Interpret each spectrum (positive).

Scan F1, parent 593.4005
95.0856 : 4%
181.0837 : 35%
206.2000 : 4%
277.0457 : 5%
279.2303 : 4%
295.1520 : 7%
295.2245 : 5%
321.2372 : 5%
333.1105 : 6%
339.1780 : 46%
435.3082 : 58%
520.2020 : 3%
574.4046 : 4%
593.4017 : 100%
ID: No confident match or formula. RT = 8.6 min

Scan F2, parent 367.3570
57.0704 : 50% (C4H9+)
67.0547 : 36% (C5H7+)
69.0703 : 53% (C5H9+)
71.0859 : 39% (C5H11+)
81.0699 : 61% (C6H9+)
83.0856 : 50% (C6H11+)
85.1012 : 32% (C6H13+)
95.0855 : 100% (C7H11+)
97.1012 : 44% (C7H13+)
109.1013 : 53% (C8H13+)
121.1012 : 36%
255.0659 : 34%
311.1279 : 42%
349.3455 : 58% (C24H45O+ (H2O lost))
ID: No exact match. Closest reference: FA 22:1 ([M+H]+ 339.3258), shifted by +28.0313 (+C2H4). 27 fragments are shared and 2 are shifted. So [M+H]+ of C24H46O2. Likely change: C2H4 more (chain two carbons longer, or two methyls). Treat the relationship as a lead only. RT = 8.7 min

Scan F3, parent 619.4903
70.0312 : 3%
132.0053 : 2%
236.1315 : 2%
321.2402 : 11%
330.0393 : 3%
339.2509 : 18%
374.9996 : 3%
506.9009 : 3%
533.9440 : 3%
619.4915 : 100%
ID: Not annotated. RT = 8.7 min

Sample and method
Source given for the study: environmental samples
MS platform: Q Exactive
Method: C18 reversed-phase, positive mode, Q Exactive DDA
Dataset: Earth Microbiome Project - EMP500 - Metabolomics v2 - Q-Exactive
